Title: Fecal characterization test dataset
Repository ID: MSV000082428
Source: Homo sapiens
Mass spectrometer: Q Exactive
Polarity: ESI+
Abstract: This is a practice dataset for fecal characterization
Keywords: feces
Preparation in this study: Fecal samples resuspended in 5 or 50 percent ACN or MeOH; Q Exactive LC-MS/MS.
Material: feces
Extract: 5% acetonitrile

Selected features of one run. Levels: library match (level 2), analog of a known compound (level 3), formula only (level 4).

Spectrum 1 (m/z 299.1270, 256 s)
81.070 11
93.070 7
95.085 14
105.070 8 C8H9+
107.049 70 C7H7O+
107.085 8
121.101 8
131.085 8
133.065 100 C9H9O+
133.101 7
149.060 8 C9H9O2+
157.101 9
159.117 7
171.117 9
173.132 11
185.133 7
229.134 15
245.096 10 C18H13O+ (loss of 3 H2O)
257.128 10
263.106 21 C18H15O2+ (loss of 2 H2O)
281.117 14 C18H17O3+ (loss of H2O)
281.226 18
Assignment: Formula C18H18O4, ion [M+H]+. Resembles Enterolactone (O=C1OCC(Cc2cccc(O)c2)C1Cc1cccc(O)c1) but not peak for peak; possibly an isomer. (Lignans, neolignans and related compounds > Furanoid lignans)

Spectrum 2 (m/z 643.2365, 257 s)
87.044 5 C4H7O2+
91.915 5
107.049 5 C7H7O+
137.060 5 C8H9O2+
148.051 6
149.095 6 C10H13O+
162.091 34
163.076 10 C10H11O2+
166.086 5
167.070 97 C9H11O3+
173.060 8 C11H9O2+
180.102 30
181.049 99 C9H9O4+
187.075 6 C12H11O2+
191.070 100 C11H11O3+
206.081 30
207.085 7
225.076 9 C11H13O5+
233.080 8 C13H13O4+
263.091 10 C14H15O5+
417.155 27 C22H25O8+
Assignment: Ion C33H39O13+, likely [M+H]+ of C33H38O13; structure open. Likely class: Furanoid lignans. (p = 0.89)

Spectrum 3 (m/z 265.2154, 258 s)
55.055 15 C4H7+
67.055 64 C5H7+
69.070 25 C5H9+
79.054 23 C6H7+
81.070 94 C6H9+
83.086 16 C6H11+
91.054 16 C7H7+
93.070 27 C7H9+
95.086 100 C7H11+
97.101 13 C7H13+
105.070 18 C8H9+
107.085 26 C8H11+
109.101 80 C8H13+
119.086 14 C9H11+
121.101 32 C9H13+
123.117 26 C9H15+
131.086 17 C10H11+
133.101 23 C10H13+
135.117 28 C10H15+
147.117 19 C11H15+
247.205 26 C17H27O+ (loss of H2O)
265.217 64 C17H29O2+ (precursor)
Assignment: The ion is C17H29O2+. (p = 1.00)

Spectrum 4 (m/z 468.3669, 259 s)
69.070 21 C5H9+
81.070 27 C6H9+
93.070 15 C7H9+
95.049 11 C6H7O+
95.085 27 C7H11+
107.085 20 C8H11+
109.064 24 C7H9O+
109.101 36 C8H13+
111.080 11 C7H11O+
119.086 11 C9H11+
121.101 22 C9H13+
133.101 12 C10H13+
139.050 60
145.101 12 C11H13+
149.133 10 C11H17+
157.101 10 C12H13+
157.122 12 C9H17O2+
159.117 18 C12H15+
379.300 33 C27H39O+ (loss of H11NO4)
397.310 100 C27H41O2+ (loss of H9NO3)
398.312 10
415.320 74 C27H43O3+ (loss of 2 H2O + NH3)
Assignment: Ion C27H50NO5+, likely [M+NH4]+ of C27H46O5; structure open. Likely class: Steroids and steroid derivatives. (p = 0.93)

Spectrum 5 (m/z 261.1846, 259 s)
81.070 15 C6H9+
91.054 9 C7H7+
93.070 19 C7H9+
95.085 23 C7H11+
101.060 13 C5H9O2+
105.070 18 C8H9+
107.085 24 C8H11+
109.101 15 C8H13+
119.085 37 C9H11+
121.101 18 C9H13+
131.086 16 C10H11+
133.101 41 C10H13+
145.101 30 C11H13+
147.117 28 C11H15+
159.117 19 C12H15+
161.133 25 C12H17+
173.132 20 C13H17+ (loss of C4H8O2)
183.117 15 C14H15+ (loss of C3H10O2)
201.165 24 C15H21+ (loss of C2H4O2)
225.164 15 C17H21+ (loss of 2 H2O)
243.174 23 C17H23O+ (loss of H2O)
261.185 100 C17H25O2+ (precursor)
Assignment: The ion is C17H25O2+. (p = 1.00)

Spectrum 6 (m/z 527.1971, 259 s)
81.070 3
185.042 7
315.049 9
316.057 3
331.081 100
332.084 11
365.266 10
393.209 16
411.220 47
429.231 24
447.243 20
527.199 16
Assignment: Unassigned.

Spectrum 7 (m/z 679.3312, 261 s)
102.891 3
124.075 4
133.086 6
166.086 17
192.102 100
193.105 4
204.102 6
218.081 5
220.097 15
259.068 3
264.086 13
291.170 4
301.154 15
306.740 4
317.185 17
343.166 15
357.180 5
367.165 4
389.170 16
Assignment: No confident match or formula.

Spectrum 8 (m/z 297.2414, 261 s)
55.055 13 C4H7+
67.055 54 C5H7+
69.070 30 C5H9+
79.054 17 C6H7+
81.070 96 C6H9+
83.086 17 C6H11+
93.070 31 C7H9+
95.085 98 C7H11+
97.101 21 C7H13+
107.085 28 C8H11+
109.101 63 C8H13+
121.101 38 C9H13+
123.117 31 C9H15+
135.117 29 C10H15+
137.132 14 C10H17+
147.117 15 C11H15+
149.132 14 C11H17+
161.132 15 C12H17+
173.132 13
243.210 15 C18H27+ (loss of 3 H2O)
261.221 42 C18H29O+ (loss of 2 H2O)
279.231 100 C18H31O2+ (loss of H2O)
Assignment: The ion is C18H33O3+. (p = 1.00)

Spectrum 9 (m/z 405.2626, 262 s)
81.070 16
95.085 20 C7H11+
97.065 30
107.085 16 C8H11+
109.101 14 C8H13+
121.101 16 C9H13+
133.101 15 C10H13+
145.101 16 C11H13+
147.117 19 C11H15+
159.117 20 C12H15+
175.112 16
195.117 19 C15H15+
197.133 20 C15H17+
209.132 14 C16H17+
243.137 15 C16H19O2+
305.225 41 C23H29+
323.236 42 C23H31O+ (loss of CH6O4)
333.221 21 C24H29O+ (loss of H8O4)
351.232 100 C24H31O2+ (loss of 3 H2O)
369.242 67 C24H33O3+ (loss of 2 H2O)
387.253 40 C24H35O4+ (loss of H2O)
405.268 27 C24H37O5+ (precursor)
Assignment: Formula C24H36O5, ion [M+H]+. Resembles 3a-7,12-diketo-cholanic-acid (CC(CCC(=O)O)C1CCC2C3C(=O)CC4CC(O)CCC4(C)C3CC(=O)C12C) but not peak for peak; possibly an isomer. (Steroids and steroid derivatives)

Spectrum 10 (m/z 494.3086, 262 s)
55.055 11 C4H7+
67.054 12 C5H7+
81.070 20 C6H9+
83.086 20 C6H11+
91.054 10 C7H7+
93.070 16 C7H9+
95.085 11 C7H11+
97.101 34 C7H13+
107.086 17 C8H11+
109.101 14 C8H13+
123.044 12 C7H7O2+
125.096 34 C8H13O+
136.076 64 C8H10NO+
165.055 67 C9H9O3+
173.117 12 C9H17O3+
182.081 100 C9H12NO3+
189.112 30 C9H17O4+
208.097 12 C11H14NO3+
231.112 10
277.216 10 C18H29O2+
369.144 12
412.283 11 C26H38NO3+ (loss of CH6O4)
Assignment: Ion C27H44NO7+, likely [M+H]+ of C27H43NO7; structure open. Likely class: Carboxylic acids and derivatives. (p = 0.95)

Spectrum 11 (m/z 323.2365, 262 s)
81.070 9 C6H9+
93.070 11 C7H9+
95.086 14 C7H11+
107.086 12 C8H11+
109.101 8 C8H13+
133.101 9 C10H13+
145.101 14 C11H13+
147.117 14 C11H15+
157.101 7 C12H13+
159.117 17 C12H15+
161.132 8 C12H17+
183.117 8 C14H15+
185.133 9 C14H17+
195.117 24 C15H15+
197.132 14 C15H17+
199.148 8 C15H19+
209.133 13 C16H17+
211.148 9 C16H19+
215.143 7 C15H19O+
229.159 14 C16H21O+ (loss of C7H10)
305.225 43 C23H29+ (loss of H2O)
323.236 100 C23H31O+ (precursor)
Assignment: The ion is C23H31O+. (p = 0.98)

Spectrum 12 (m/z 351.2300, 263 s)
95.084 6
145.101 5 C11H13+
159.117 14 C12H15+
183.117 5 C14H15+
195.117 9 C15H15+
197.132 10 C15H17+
199.148 12 C15H19+
209.132 9 C16H17+
211.148 13 C16H19+
223.148 10 C17H19+
225.128 4 C16H17O+
237.163 5 C18H21+
241.122 6 C16H17O2+
243.138 13 C16H19O2+
249.163 4 C19H21+
251.179 5 C19H23+
255.138 4 C17H19O2+ (loss of C7H12)
269.153 8 C18H21O2+ (loss of C6H10)
305.226 51 C23H29+ (loss of CH2O2)
306.229 6
333.221 21 C24H29O+ (loss of H2O)
351.232 100 C24H31O2+ (precursor)
Assignment: The ion is C24H31O2+. Likely class: Steroids and steroid derivatives. May be an in-source fragment. (p = 1.00)

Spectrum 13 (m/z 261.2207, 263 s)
67.055 14 C5H7+
79.054 11 C6H7+
81.070 26 C6H9+
91.054 13 C7H7+
93.070 28 C7H9+
95.086 30 C7H11+
105.070 22 C8H9+
107.085 20 C8H11+
109.101 17 C8H13+
119.085 18 C9H11+
121.101 41 C9H13+
131.086 14 C10H11+
133.101 30 C10H13+
135.117 26 C10H15+
145.101 19 C11H13+
147.117 28 C11H15+
149.133 13 C11H17+
159.117 14 C12H15+
161.133 21 C12H17+
173.132 13 C13H17+ (loss of C5H12O)
243.211 25 C18H27+ (loss of H2O)
261.221 100 C18H29O+ (precursor)
Assignment: The ion is C18H29O+. (p = 1.00)

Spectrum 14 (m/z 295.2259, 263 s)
67.055 47 C5H7+
69.070 32 C5H9+
71.086 26 C5H11+
79.054 28 C6H7+
81.070 55 C6H9+
83.086 29 C6H11+
93.070 49 C7H9+
95.085 56 C7H11+
107.085 33 C8H11+
109.101 32 C8H13+
111.080 41 C7H11O+
119.086 23 C9H11+
121.101 31 C9H13+
123.080 25 C8H11O+
133.101 24 C10H13+
135.117 25 C10H15+
137.096 28 C9H13O+
147.117 24 C11H15+
151.112 35 C10H15O+
165.127 27 C11H17O+
277.216 100 C18H29O2+ (loss of H2O)
295.226 76 C18H31O3+ (precursor)
Assignment: The ion is C18H31O3+. (p = 1.00)

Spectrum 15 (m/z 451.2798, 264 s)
55.055 6 C4H7+
67.054 5 C5H7+
69.070 6 C5H9+
71.086 5 C5H11+
79.054 5 C6H7+
81.045 4 C4H5N2+
81.070 8 C6H9+
83.049 4 C5H7O+
83.086 9 C6H11+
93.070 8 C7H9+
95.049 5 C6H7O+
95.085 7 C7H11+
107.085 5 C8H11+
109.101 6 C8H13+
123.055 46 C6H7N2O+
126.091 5 C7H12NO+
139.112 7 C9H15O+
141.066 35 C6H9N2O2+
147.117 5 C11H15+
326.115 6
433.269 11 C24H37N2O5+ (loss of H2O)
451.279 100 C24H39N2O6+ (precursor)
Assignment: Level 4: C24H39N2O6+.

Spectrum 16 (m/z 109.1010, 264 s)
55.055 7 C4H7+ (loss of C4H6)
67.055 100 C5H7+ (loss of C3H6)
69.070 4
79.054 5 C6H7+ (loss of C2H6)
81.070 29 C6H9+ (loss of C2H4)
107.085 4
109.101 83 C8H13+ (precursor)
Assignment: The ion is C8H13+. May be an in-source fragment. (p = 1.00)

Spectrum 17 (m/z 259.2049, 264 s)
81.070 14 C6H9+
95.086 15 C7H11+
105.070 31 C8H9+
117.070 16 C9H9+
119.085 14 C9H11+
121.065 21 C8H9O+
131.085 17 C10H11+
133.101 16 C10H13+
143.086 25 C11H11+
145.101 32 C11H13+
147.117 25 C11H15+
149.060 28
157.101 14 C12H13+
159.117 26 C12H15+
161.132 28 C12H17+ (loss of C6H10O)
171.117 21 C13H15+ (loss of C5H12O)
173.133 22 C13H17+ (loss of C5H10O)
175.148 14 C13H19+ (loss of C5H8O)
185.132 24 C14H17+ (loss of C4H10O)
199.148 17 C15H19+ (loss of C3H8O)
241.195 38 C18H25+ (loss of H2O)
259.205 100 C18H27O+ (precursor)
Assignment: The ion is C18H27O+. (p = 1.00)

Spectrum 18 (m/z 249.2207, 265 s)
67.055 34 C5H7+
69.070 18 C5H9+
79.054 30 C6H7+
81.070 42 C6H9+
91.054 16 C7H7+
93.070 55 C7H9+
95.085 48 C7H11+
107.085 43 C8H11+
109.101 19 C8H13+
119.085 21 C9H11+
121.101 100 C9H13+
123.044 67
133.101 23 C10H13+
135.117 36 C10H15+
137.096 31 C9H13O+
147.117 22 C11H15+
149.060 26
151.111 15 C10H15O+ (loss of C7H14)
163.075 15
185.049 18
203.058 19
249.221 53 C17H29O+ (precursor)
Assignment: The ion is C17H29O+. (p = 1.00)

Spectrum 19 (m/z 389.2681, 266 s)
81.070 17
93.070 16
95.086 29 C7H11+
105.070 15 C8H9+
107.086 16 C8H11+
119.086 16 C9H11+
121.101 16 C9H13+
133.101 15 C10H13+
145.101 20 C11H13+
147.117 14 C11H15+
157.102 19 C12H13+
159.117 21 C12H15+
185.133 12 C14H17+
197.133 12 C15H17+
211.148 17 C16H19+
245.154 12 C16H21O2+
317.226 16 C24H29+ (loss of H8O4)
335.237 33 C24H31O+ (loss of 3 H2O)
353.248 100 C24H33O2+ (loss of 2 H2O)
354.251 11
371.259 57 C24H35O3+ (loss of H2O)
389.270 39 C24H37O4+ (precursor)
Assignment: Level 2: 3alpha,6beta,7beta,12alpha-Tetrahydroxy-5beta-cholan-24-oic Acid | C24H40O6 | [M+H-2H2O]+ | CC(CCC(=O)O)C1CCC2C3C(O)C(O)C4CC(O)CCC4(C)C3CC(O)C12C The spectrum does not separate it from 2b-Hydroxycholate (CC(CCC(=O)O)C1CCC2C3C(O)CC4CC(O)C(O)CC4(C)C3CC(O)C12C). Compound class: Lipids and lipid-like molecules > Steroids and steroid derivatives.

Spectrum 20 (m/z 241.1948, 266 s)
57.070 3 C4H9+
69.070 2 C5H9+
71.086 2 C5H11+
81.070 4 C6H9+
83.086 2 C6H11+
93.070 3 C7H9+
95.085 2 C7H11+
117.070 9 C9H9+
129.070 11 C10H9+
131.085 13 C10H11+
143.086 13 C11H11+ (loss of C7H14)
145.101 3 C11H13+ (loss of C7H12)
147.118 3 C11H15+ (loss of C7H10)
157.101 13 C12H13+ (loss of C6H12)
159.117 6 C12H15+ (loss of C6H10)
161.132 7 C12H17+ (loss of C6H8)
171.117 21 C13H15+ (loss of C5H10)
173.132 26 C13H17+ (loss of C5H8)
185.132 29 C14H17+ (loss of C4H8)
199.148 30 C15H19+ (loss of C3H6)
213.091 6
241.195 100 C18H25+ (precursor)
Assignment: The ion is C18H25+. (p = 0.99)

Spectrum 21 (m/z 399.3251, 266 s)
81.070 26 C6H9+
93.070 15 C7H9+
95.086 18 C7H11+
105.070 16 C8H9+
107.086 26 C8H11+
109.101 39 C8H13+
119.085 15 C9H11+
121.101 14 C9H13+
133.101 16 C10H13+
135.117 12 C10H15+
145.101 26 C11H13+
147.117 14 C11H15+
159.117 26 C12H15+
173.133 16 C13H17+
199.148 14 C15H19+
200.128 13
213.163 19 C16H21+
227.180 14 C17H23+
255.211 16 C19H27+
381.315 100 C27H41O+ (loss of H2O)
382.320 15
399.326 55 C27H43O2+ (precursor)
Assignment: The ion is C27H43O2+. (p = 1.00)

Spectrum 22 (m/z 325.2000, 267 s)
55.018 5 C3H3O+
67.055 5 C5H7+
69.070 5 C5H9+
81.070 10 C6H9+
83.049 5
91.054 5 C7H7+
93.070 5 C7H9+
95.086 7 C7H11+
97.065 10 C6H9O+
105.070 6 C8H9+
107.086 7 C8H11+
109.101 12 C8H13+
121.101 4 C9H13+
123.080 8 C8H11O+
133.101 15 C10H13+
151.076 7 C9H11O2+
151.112 8 C10H15O+
183.102 5 C10H15O3+
261.185 5 C17H25O2+ (loss of CH2O2 + H2O)
289.179 5 C18H25O3+ (loss of 2 H2O)
307.189 4 C18H27O4+ (loss of H2O)
325.198 100 C18H29O5+ (precursor)
Assignment: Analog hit: FA 18:2;O3 | [M+H-2H2O]+ | delta +31.9898 | +O2. That gives C18H29O5+. The scaffold is a hypothesis.

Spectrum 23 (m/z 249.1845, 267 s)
67.055 18 C5H7+
69.070 5 C5H9+
79.054 22 C6H7+
81.070 19 C6H9+
83.086 9 C6H11+
91.054 11 C7H7+
93.070 43 C7H9+
95.086 21 C7H11+
107.086 26 C8H11+
109.101 8 C8H13+
119.086 12 C9H11+
121.101 89 C9H13+
131.086 8 C10H11+
133.101 16 C10H13+
135.117 32 C10H15+
137.096 19 C9H13O+
147.117 9 C11H15+
149.096 10 C10H13O+
151.112 9 C10H15O+ (loss of C6H10O)
213.164 11 C16H21+ (loss of 2 H2O)
231.174 14 C16H23O+ (loss of H2O)
249.185 100 C16H25O2+ (precursor)
Assignment: The ion is C16H25O2+. (p = 1.00)

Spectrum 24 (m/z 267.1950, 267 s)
67.055 22 C5H7+
79.054 15 C6H7+
81.070 24 C6H9+
83.086 27 C6H11+
91.054 17 C7H7+
93.070 21 C7H9+
95.086 26 C7H11+
107.086 25 C8H11+
119.086 20 C9H11+
121.101 60 C9H13+
123.044 19
123.081 13 C8H11O+
133.101 48 C10H13+
135.117 23 C10H15+
137.096 75 C9H13O+
147.117 22 C11H15+
149.096 14 C10H13O+
151.112 46 C10H15O+
213.164 30 C16H21+ (loss of 3 H2O)
231.174 38 C16H23O+ (loss of 2 H2O)
249.185 100 C16H25O2+ (loss of H2O)
267.194 44 C16H27O3+ (precursor)
Assignment: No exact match. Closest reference: FA 18:2;O3 ([M+H-2H2O]+ 293.2111), shifted by -26.0157 (-C2H2). Ion formula C16H27O3+. The link is tentative.

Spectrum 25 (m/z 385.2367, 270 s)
81.070 14 C6H9+
93.070 14 C7H9+
95.086 15 C7H11+
145.101 14 C11H13+
147.117 14 C11H15+
159.117 25 C12H15+
185.132 15 C14H17+
195.117 21 C15H15+
197.132 37 C15H17+
211.148 18 C16H19+
241.122 17 C16H17O2+
257.154 21 C17H21O2+
259.132 17 C16H19O3+
291.174 14 C21H23O+ (loss of C3H10O3)
303.210 27 C23H27+ (loss of CH6O4)
321.221 51 C23H29O+ (loss of CH2O2 + H2O)
331.206 14 C24H27O+ (loss of 3 H2O)
339.232 41 C23H31O2+ (loss of CH2O2)
349.216 67 C24H29O2+ (loss of 2 H2O)
367.227 100 C24H31O3+ (loss of H2O)
368.230 13
385.237 59 C24H33O4+ (precursor)
Assignment: The ion is C24H33O4+. Likely class: Steroids and steroid derivatives. (p = 1.00)
